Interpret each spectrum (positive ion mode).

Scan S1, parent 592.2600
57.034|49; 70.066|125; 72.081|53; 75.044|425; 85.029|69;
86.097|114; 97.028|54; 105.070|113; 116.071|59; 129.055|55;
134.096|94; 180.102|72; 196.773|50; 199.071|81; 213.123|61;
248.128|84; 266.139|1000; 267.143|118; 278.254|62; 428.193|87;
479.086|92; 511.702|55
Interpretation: Ion C26H42NO14+, likely [M+H]+ of C26H41NO14; structure open. Likely class: Organooxygen compounds. Eluted at 92 s.
Peak assignments: 428.193 = C20H30NO9+ | 266.139 = C14H20NO4+ | 248.128 = C14H18NO3+ | 180.102 = C10H14NO2+ | 134.096 = C9H12N+ | 129.055 = C6H9O3+ | 116.071 = C5H10NO2+ | 105.070 = C8H9+ | 97.028 = C5H5O2+ | 86.097 = C5H12N+ | 85.029 = C4H5O2+ | 75.044 = C3H7O2+ | 72.081 = C4H10N+ | 70.066 = C4H8N+ | 57.034 = C3H5O+

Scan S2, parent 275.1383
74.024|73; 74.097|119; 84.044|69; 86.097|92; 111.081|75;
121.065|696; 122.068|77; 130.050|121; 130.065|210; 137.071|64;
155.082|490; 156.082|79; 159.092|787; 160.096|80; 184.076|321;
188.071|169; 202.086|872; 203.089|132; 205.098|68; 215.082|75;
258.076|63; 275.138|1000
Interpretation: Tentative: C4:0 N-Acyl Tryptophan (C15H18N2O3, [M+H]+), CCCC(=O)NC(Cc1c[nH]c2ccccc12)C(=O)O, or a close isomer. Eluted at 95 s.
Peak assignments: 275.138 = C15H19N2O3+ precursor | 205.098 = C11H13N2O2+ (loss of C4H6O) | 202.086 = C12H12NO2+ (loss of C3H7NO) | 188.071 = C11H10NO2+ (loss of C4H9NO) | 184.076 = C12H10NO+ (loss of C3H9NO2) | 159.092 = C10H11N2+ | 156.082 = C11H10N+ | 155.082 = C7H11N2O2+ | 130.065 = C9H8N+ | 121.065 = C8H9O+ | 86.097 = C5H12N+ | 84.044 = C4H6NO+ | 74.024 = C2H4NO2+

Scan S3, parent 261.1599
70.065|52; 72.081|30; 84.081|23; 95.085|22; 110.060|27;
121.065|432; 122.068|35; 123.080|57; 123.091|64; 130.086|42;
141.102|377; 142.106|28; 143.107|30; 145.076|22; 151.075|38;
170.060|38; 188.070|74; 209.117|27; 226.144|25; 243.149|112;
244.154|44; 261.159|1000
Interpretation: Ion formula C15H21N2O2+; adduct and structure open. Eluted at 96 s.
Peak assignments: 261.159 = C15H21N2O2+ precursor | 243.149 = C15H19N2O+ (loss of H2O) | 188.070 = C11H10NO2+ (loss of C4H11N) | 151.075 = C9H11O2+ | 145.076 = C9H9N2+ | 141.102 = C7H13N2O+ | 130.086 = C6H12NO2+ | 123.091 = C7H11N2+ | 123.080 = C8H11O+ | 121.065 = C8H9O+ | 110.060 = C6H8NO+ | 95.085 = C7H11+ | 84.081 = C5H10N+ | 72.081 = C4H10N+ | 70.065 = C4H8N+

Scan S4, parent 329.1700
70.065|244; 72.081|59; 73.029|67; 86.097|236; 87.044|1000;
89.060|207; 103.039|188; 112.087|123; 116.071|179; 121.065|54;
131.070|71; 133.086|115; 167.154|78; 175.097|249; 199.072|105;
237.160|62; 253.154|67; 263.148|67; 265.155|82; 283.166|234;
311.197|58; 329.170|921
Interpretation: Tentative composition C15H25N2O6+. Eluted at 97 s.
Peak assignments: 329.170 = C15H25N2O6+ precursor | 283.166 = C14H23N2O4+ (loss of CH2O2) | 265.155 = C14H21N2O3+ (loss of CH2O2 + H2O) | 263.148 = C12H23O6+ (loss of C3H2N2) | 253.154 = C13H21N2O3+ (loss of C2H4O3) | 237.160 = C13H21N2O2+ (loss of C2H4O4) | 199.072 = C8H11N2O4+ | 175.097 = C8H15O4+ | 167.154 = C10H19N2+ | 133.086 = C6H13O3+ | 131.070 = C6H11O3+ | 121.065 = C8H9O+ | 116.071 = C5H10NO2+ | 103.039 = C4H7O3+ | 89.060 = C4H9O2+ | 87.044 = C4H7O2+ | 86.097 = C5H12N+ | 73.029 = C3H5O2+ | 72.081 = C4H10N+ | 70.065 = C4H8N+

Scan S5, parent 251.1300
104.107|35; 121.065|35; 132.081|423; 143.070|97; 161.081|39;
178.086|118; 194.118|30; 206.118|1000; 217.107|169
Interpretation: Not annotated. Eluted at 101 s.

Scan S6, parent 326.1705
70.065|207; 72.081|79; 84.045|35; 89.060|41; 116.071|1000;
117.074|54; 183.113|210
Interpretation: Ion formula C15H24N3O5+; adduct and structure open. Likely class: Carboxylic acids and derivatives. Eluted at 106 s.
Peak assignments: 183.113 = C9H15N2O2+ | 116.071 = C5H10NO2+ | 89.060 = C4H9O2+ | 72.081 = C4H10N+ | 70.065 = C4H8N+
Structure candidates, most likely first: 10% Glu-Val-Pro, CC(C)C(NC(=O)C(N)CCC(=O)O)C(=O)N1CCCC1C(=O)O as [M+H-H2O]+ | 7% CC(C)C(NC(=O)C1CCC(=O)N1)C(=O)N1CCCC1C(=O)O as [M+H]+ (in silico) | 83% other

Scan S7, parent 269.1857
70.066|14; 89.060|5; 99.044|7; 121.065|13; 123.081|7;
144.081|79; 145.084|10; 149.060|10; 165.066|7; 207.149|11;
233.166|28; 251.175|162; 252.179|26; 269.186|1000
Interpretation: Ion C14H25N2O3+, likely [M+H]+ of C14H24N2O3; structure open. Eluted at 107 s.
Peak assignments: 269.186 = C14H25N2O3+ precursor | 251.175 = C14H23N2O2+ (loss of H2O) | 233.166 = C14H21N2O+ (loss of 2 H2O) | 207.149 = C12H19N2O+ (loss of C2H6O2) | 144.081 = C10H10N+ | 123.081 = C8H11O+ | 121.065 = C8H9O+ | 99.044 = C5H7O2+ | 70.066 = C4H8N+

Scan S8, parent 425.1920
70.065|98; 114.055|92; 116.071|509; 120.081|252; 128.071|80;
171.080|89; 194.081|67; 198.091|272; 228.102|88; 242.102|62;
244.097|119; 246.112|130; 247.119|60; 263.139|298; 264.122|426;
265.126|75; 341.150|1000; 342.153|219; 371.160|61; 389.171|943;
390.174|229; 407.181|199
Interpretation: Ion C20H29N2O8+, likely [M+H]+ of C20H28N2O8; structure open. Eluted at 108 s.
Peak assignments: 407.181 = C20H27N2O7+ (loss of H2O) | 389.171 = C20H25N2O6+ (loss of 2 H2O) | 371.160 = C20H23N2O5+ (loss of 3 H2O) | 341.150 = C19H21N2O4+ (loss of CH8O4) | 264.122 = C14H18NO4+ | 263.139 = C14H19N2O3+ | 246.112 = C14H16NO3+ | 244.097 = C14H14NO3+ | 242.102 = C11H16NO5+ | 228.102 = C14H14NO2+ | 198.091 = C13H12NO+ | 194.081 = C10H12NO3+ | 171.080 = C12H11O+ | 128.071 = C6H10NO2+ | 120.081 = C8H10N+ | 116.071 = C5H10NO2+ | 114.055 = C5H8NO2+ | 70.065 = C4H8N+
Structure candidates for C20H28N2O8 [M+H]+, most likely first: 13% O=C(CNC(Cc1ccccc1)C(=O)N1CCCC1C(=O)O)C(O)C(O)C(O)CO (in silico) | 4% O=C(O)C1CCCN1C(=O)C(Cc1ccccc1)NCC1(O)OC(CO)C(O)C1O (in silico) | 83% other

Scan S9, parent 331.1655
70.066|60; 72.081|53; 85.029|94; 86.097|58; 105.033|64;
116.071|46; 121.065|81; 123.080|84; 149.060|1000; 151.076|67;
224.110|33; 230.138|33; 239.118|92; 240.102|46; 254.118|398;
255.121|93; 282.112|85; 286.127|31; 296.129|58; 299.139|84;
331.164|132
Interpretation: Ion formula C18H23N2O4+; adduct and structure open. Eluted at 108 s.
Peak assignments: 331.164 = C18H23N2O4+ precursor | 299.139 = C17H19N2O3+ (loss of CH4O) | 296.129 = C18H18NO3+ (loss of H2O + NH3) | 282.112 = C17H16NO3+ (loss of CH7NO) | 254.118 = C16H16NO2+ (loss of C2H7NO2) | 240.102 = C15H14NO2+ (loss of C3H9NO2) | 239.118 = C15H15N2O+ (loss of C3H8O3) | 151.076 = C9H11O2+ | 149.060 = C9H9O2+ | 123.080 = C8H11O+ | 121.065 = C8H9O+ | 116.071 = C5H10NO2+ | 105.033 = C7H5O+ | 86.097 = C5H12N+ | 85.029 = C4H5O2+ | 72.081 = C4H10N+ | 70.066 = C4H8N+

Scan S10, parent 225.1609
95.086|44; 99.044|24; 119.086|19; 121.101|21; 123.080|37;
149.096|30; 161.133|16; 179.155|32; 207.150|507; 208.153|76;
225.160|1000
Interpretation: Ion C12H21N2O2+, likely [M+H]+ of C12H20N2O2; structure open. Eluted at 110 s.
Peak assignments: 225.160 = C12H21N2O2+ precursor | 207.150 = C12H19N2O+ (loss of H2O) | 179.155 = C11H19N2+ (loss of CH2O2) | 149.096 = C10H13O+ (loss of C2H8N2O) | 123.080 = C8H11O+ | 121.101 = C9H13+ | 99.044 = C5H7O2+ | 95.086 = C7H11+

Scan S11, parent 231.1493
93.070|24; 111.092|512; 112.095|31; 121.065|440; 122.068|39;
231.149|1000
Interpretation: Ion formula C14H19N2O+; adduct and structure open. Eluted at 110 s.
Peak assignments: 231.149 = C14H19N2O+ precursor | 121.065 = C8H9O+ | 111.092 = C6H11N2+ | 93.070 = C7H9+

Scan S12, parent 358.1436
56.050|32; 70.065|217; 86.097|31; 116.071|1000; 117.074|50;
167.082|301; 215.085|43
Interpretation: Ion C15H24N3O5S+, likely [M+H]+ of C15H23N3O5S; structure open. Eluted at 111 s.
Peak assignments: 215.085 = C9H15N2O2S+ | 167.082 = C8H11N2O2+ | 116.071 = C5H10NO2+ | 70.065 = C4H8N+
Structure candidates, most likely first: 20% CSCCC(NC(=O)C1CCC(=O)N1)C(=O)N1CCCC1C(=O)O as [M+H]+ (in silico) | 5% Glu-Met-Pro, CSCCC(NC(=O)C(N)CCC(=O)O)C(=O)N1CCCC1C(=O)O as [M+H-H2O]+ | 75% other

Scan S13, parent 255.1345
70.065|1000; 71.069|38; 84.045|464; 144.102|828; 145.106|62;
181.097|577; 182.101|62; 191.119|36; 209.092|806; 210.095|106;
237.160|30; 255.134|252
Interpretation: Ion formula C12H19N2O4+; adduct and structure open. Eluted at 112 s.
Peak assignments: 255.134 = C12H19N2O4+ precursor | 209.092 = C10H13N2O3+ (loss of C2H6O) | 181.097 = C9H13N2O2+ (loss of C3H6O2) | 144.102 = C7H14NO2+ | 84.045 = C4H6NO+ | 70.065 = C4H8N+

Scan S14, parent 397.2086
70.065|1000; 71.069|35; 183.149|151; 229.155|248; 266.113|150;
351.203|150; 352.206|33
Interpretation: Ion C18H29N4O6+, likely [M+H]+ of C18H28N4O6; structure open. Eluted at 113 s.
Peak assignments: 351.203 = C17H27N4O4+ (loss of CH2O2) | 266.113 = C12H16N3O4+ | 229.155 = C11H21N2O3+ | 183.149 = C10H19N2O+ | 70.065 = C4H8N+
Structure candidates for C18H28N4O6 [M+H]+, most likely first: 11% CCC(C)C(NC(=O)C1CCCN1C(=O)CNC(=O)C1CCC(=O)N1)C(=O)O (in silico) | 3% CC(C)CC(NC(=O)C1CCCN1C(=O)CNC(=O)C1CCC(=O)N1)C(=O)O (in silico) | 86% other

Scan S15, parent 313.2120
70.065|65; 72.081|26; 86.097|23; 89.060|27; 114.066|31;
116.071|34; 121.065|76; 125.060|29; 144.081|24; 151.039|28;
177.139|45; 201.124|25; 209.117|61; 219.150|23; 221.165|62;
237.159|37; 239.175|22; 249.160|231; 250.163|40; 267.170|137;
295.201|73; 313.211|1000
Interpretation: Ion C16H29N2O4+, likely [M+H]+ of C16H28N2O4; structure open. Eluted at 115 s.
Peak assignments: 313.211 = C16H29N2O4+ precursor | 295.201 = C16H27N2O3+ (loss of H2O) | 267.170 = C14H23N2O3+ (loss of C2H6O) | 249.160 = C14H21N2O2+ (loss of C2H8O2) | 239.175 = C13H23N2O2+ (loss of C3H6O2) | 237.159 = C13H21N2O2+ (loss of C3H8O2) | 221.165 = C13H21N2O+ (loss of C3H8O3) | 219.150 = C13H19N2O+ (loss of C3H10O3) | 209.117 = C12H17O3+ | 201.124 = C9H17N2O3+ | 177.139 = C11H17N2+ | 151.039 = C8H7O3+ | 144.081 = C10H10N+ | 125.060 = C7H9O2+ | 121.065 = C8H9O+ | 116.071 = C5H10NO2+ | 86.097 = C5H12N+ | 72.081 = C4H10N+ | 70.065 = C4H8N+

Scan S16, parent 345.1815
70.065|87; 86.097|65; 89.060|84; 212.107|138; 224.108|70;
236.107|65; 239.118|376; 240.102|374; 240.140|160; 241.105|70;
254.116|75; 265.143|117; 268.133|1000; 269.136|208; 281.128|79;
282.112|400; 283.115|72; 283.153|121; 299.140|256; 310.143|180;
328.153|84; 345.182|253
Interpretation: Ion formula C19H25N2O4+; adduct and structure open. Eluted at 115 s.
Peak assignments: 345.182 = C19H25N2O4+ precursor | 328.153 = C19H22NO4+ (loss of NH3) | 310.143 = C19H20NO3+ (loss of H2O + NH3) | 299.140 = C17H19N2O3+ (loss of C2H6O) | 282.112 = C17H16NO3+ (loss of C2H9NO) | 281.128 = C17H17N2O2+ (loss of C2H8O2) | 268.133 = C17H18NO2+ (loss of C2H7NO2) | 265.143 = C15H21O4+ (loss of C4H4N2) | 254.116 = C16H16NO2+ (loss of C3H9NO2) | 240.102 = C15H14NO2+ | 239.118 = C15H15N2O+ | 236.107 = C16H14NO+ | 224.108 = C15H14NO+ | 212.107 = C14H14NO+ | 86.097 = C5H12N+ | 70.065 = C4H8N+

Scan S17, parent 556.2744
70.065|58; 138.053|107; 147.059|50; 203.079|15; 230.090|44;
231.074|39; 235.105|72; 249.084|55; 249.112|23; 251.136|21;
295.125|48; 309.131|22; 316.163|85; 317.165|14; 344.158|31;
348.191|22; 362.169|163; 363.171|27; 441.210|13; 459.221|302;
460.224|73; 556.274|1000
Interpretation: Ion C26H39N5NaO7+, likely [M+Na]+ of C26H39N5O7; structure open. Eluted at 119 s.
Peak assignments: 556.274 = C26H39N5NaO7+ precursor | 441.210 = C21H30N4NaO5+ | 235.105 = C10H16N2NaO3+ | 231.074 = C10H12N2NaO3+ | 230.090 = C10H13N3NaO2+ | 138.053 = C5H9NNaO2+ | 70.065 = C4H8N+
Structure candidates for C26H39N5O7 [M+Na]+, most likely first: 9% CCC(C)C(NC(=O)C1CCCN1C(=O)C1CCC(=O)N1)C(=O)N1CCCC1C(=O)N1CCCC1C(=O)O (in silico) | 4% CC(C)CC(NC(=O)C1CCCN1C(=O)C1CCC(=O)N1)C(=O)N1CCCC1C(=O)N1CCCC1C(=O)O (in silico) | 87% other

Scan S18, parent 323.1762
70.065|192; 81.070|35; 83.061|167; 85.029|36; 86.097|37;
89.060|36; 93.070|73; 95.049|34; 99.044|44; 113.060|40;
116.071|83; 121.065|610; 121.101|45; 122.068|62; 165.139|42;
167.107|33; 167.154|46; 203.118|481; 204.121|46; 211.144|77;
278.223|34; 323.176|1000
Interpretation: Ion formula C20H23N2O2+; adduct and structure open. Eluted at 119 s.
Peak assignments: 323.176 = C20H23N2O2+ precursor | 203.118 = C12H15N2O+ | 167.107 = C10H15O2+ | 165.139 = C10H17N2+ | 121.101 = C9H13+ | 121.065 = C8H9O+ | 116.071 = C5H10NO2+ | 113.060 = C6H9O2+ | 99.044 = C5H7O2+ | 95.049 = C6H7O+ | 93.070 = C7H9+ | 86.097 = C5H12N+ | 85.029 = C4H5O2+ | 83.061 = C4H7N2+ | 81.070 = C6H9+ | 70.065 = C4H8N+
Structure candidates for C20H23N2O2 [M]+, most likely first: 13% Cc1n(CCc2ccc(O)cc2)cc[n+]1CCc1ccc(O)cc1 (in silico) | 87% other

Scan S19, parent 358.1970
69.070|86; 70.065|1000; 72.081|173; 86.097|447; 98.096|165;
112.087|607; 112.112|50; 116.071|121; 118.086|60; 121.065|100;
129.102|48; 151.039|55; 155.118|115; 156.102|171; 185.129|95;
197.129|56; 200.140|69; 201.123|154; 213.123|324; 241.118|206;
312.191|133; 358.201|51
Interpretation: Ion C16H28N3O6+, likely [M+H]+ of C16H27N3O6; structure open. Eluted at 120 s.
Peak assignments: 358.201 = C16H28N3O6+ precursor | 312.191 = C15H26N3O4+ (loss of CH2O2) | 241.118 = C11H17N2O4+ | 213.123 = C10H17N2O3+ | 201.123 = C9H17N2O3+ | 200.140 = C9H18N3O2+ | 197.129 = C10H17N2O2+ | 185.129 = C9H17N2O2+ | 156.102 = C8H14NO2+ | 155.118 = C8H15N2O+ | 151.039 = C8H7O3+ | 129.102 = C6H13N2O+ | 121.065 = C8H9O+ | 118.086 = C5H12NO2+ | 116.071 = C5H10NO2+ | 112.112 = C7H14N+ | 112.087 = C5H10N3+ | 98.096 = C6H12N+ | 86.097 = C5H12N+ | 72.081 = C4H10N+ | 70.065 = C4H8N+ | 69.070 = C5H9+

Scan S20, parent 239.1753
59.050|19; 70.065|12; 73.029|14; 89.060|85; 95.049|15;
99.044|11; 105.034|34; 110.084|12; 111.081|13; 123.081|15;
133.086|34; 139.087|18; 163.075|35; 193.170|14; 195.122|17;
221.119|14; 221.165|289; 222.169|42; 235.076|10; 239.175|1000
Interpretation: Ion formula C13H23N2O2+; adduct and structure open. Eluted at 121 s.
Peak assignments: 239.175 = C13H23N2O2+ precursor | 221.165 = C13H21N2O+ (loss of H2O) | 193.170 = C12H21N2+ (loss of CH2O2) | 139.087 = C7H11N2O+ | 123.081 = C8H11O+ | 111.081 = C7H11O+ | 105.034 = C7H5O+ | 95.049 = C6H7O+ | 73.029 = C3H5O2+ | 70.065 = C4H8N+ | 59.050 = C3H7O+

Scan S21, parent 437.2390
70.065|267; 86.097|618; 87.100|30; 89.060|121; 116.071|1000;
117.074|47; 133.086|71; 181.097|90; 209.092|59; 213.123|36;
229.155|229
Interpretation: Ion C21H33N4O6+, likely [M+H]+ of C21H32N4O6; structure open. Eluted at 125 s.
Peak assignments: 229.155 = C11H21N2O3+ | 209.092 = C10H13N2O3+ | 181.097 = C9H13N2O2+ | 116.071 = C5H10NO2+ | 86.097 = C5H12N+ | 70.065 = C4H8N+
Structure candidates for C21H32N4O6 [M+H]+, most likely first: 16% CC(C)CC(NC(=O)C1CCCN1C(=O)C1CCC(=O)N1)C(=O)N1CCCC1C(=O)O (in silico) | 4% CCC(C)C(NC(=O)C1CCCN1C(=O)C1CCC(=O)N1)C(=O)N1CCCC1C(=O)O (in silico) | 80% other

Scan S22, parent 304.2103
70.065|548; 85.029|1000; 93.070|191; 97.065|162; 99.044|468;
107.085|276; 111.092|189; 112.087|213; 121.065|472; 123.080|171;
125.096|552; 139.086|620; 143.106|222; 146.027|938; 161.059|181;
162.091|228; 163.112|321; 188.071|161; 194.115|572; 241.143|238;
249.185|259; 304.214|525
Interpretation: Level 3: CAR 8:0;O | C15H29NO5 | [M+H]+. The places of the oxygens and of any double bond are not determined. Eluted at 125 s.
Peak assignments: 304.214 = C15H30NO5+ precursor | 241.143 = C13H21O4+ (loss of C2H9NO) | 163.112 = C11H15O+ | 162.091 = C10H12NO+ | 161.059 = C10H9O2+ | 143.106 = C8H15O2+ | 125.096 = C8H13O+ | 123.080 = C8H11O+ | 121.065 = C8H9O+ | 107.085 = C8H11+ | 99.044 = C5H7O2+ | 97.065 = C6H9O+ | 93.070 = C7H9+ | 85.029 = C4H5O2+ | 70.065 = C4H8N+

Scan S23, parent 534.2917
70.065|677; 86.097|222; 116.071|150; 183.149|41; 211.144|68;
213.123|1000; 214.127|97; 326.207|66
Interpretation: Ion C26H40N5O7+, likely [M+H]+ of C26H39N5O7; structure open. Eluted at 130 s.
Peak assignments: 326.207 = C16H28N3O4+ | 213.123 = C10H17N2O3+ | 211.144 = C11H19N2O2+ | 183.149 = C10H19N2O+ | 116.071 = C5H10NO2+ | 86.097 = C5H12N+ | 70.065 = C4H8N+

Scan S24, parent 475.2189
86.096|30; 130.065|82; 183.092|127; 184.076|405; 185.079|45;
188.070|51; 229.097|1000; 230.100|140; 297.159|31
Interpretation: Unassigned. Eluted at 145 s.

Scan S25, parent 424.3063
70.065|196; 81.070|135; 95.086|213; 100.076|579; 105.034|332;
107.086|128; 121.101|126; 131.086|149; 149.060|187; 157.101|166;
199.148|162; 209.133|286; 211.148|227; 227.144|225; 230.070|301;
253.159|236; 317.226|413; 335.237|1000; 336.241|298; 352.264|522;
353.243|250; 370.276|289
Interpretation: Ion formula C24H42NO5+; adduct and structure open. Eluted at 147 s.
Peak assignments: 370.276 = C24H36NO2+ (loss of 3 H2O) | 352.264 = C24H34NO+ (loss of H8O4) | 335.237 = C24H31O+ (loss of H11NO4) | 227.144 = C16H19O+ | 211.148 = C16H19+ | 209.133 = C16H17+ | 199.148 = C15H19+ | 157.101 = C12H13+ | 149.060 = C9H9O2+ | 131.086 = C10H11+ | 121.101 = C9H13+ | 107.086 = C8H11+ | 105.034 = C7H5O+ | 100.076 = C5H10NO+ | 95.086 = C7H11+ | 81.070 = C6H9+ | 70.065 = C4H8N+
Structure candidates, most likely first: 7% 7-Ketodeoxycholic acid, CC(CCC(=O)O)C1CCC2C3C(=O)CC4CC(O)CCC4(C)C3CC(O)C12C as [M+NH4]+ | 6% CC(CCC(N)=O)C1CCC2C3C(O)C(O)C4CC(O)CCC4(C)C3CC(O)C12C as [M+H]+ (in silico) | 4% CC(CCC(=O)O)C1CCC2C3C(CC(O)C12C)C1(C)CCC(O)CC1CC3(N)O as [M+H]+ | 83% other

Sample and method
Source: Homo sapiens
MS platform: Q Exactive
Extract: ethanol-water (9:1)
Method: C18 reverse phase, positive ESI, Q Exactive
Time: day 9
Material: feces
Accession: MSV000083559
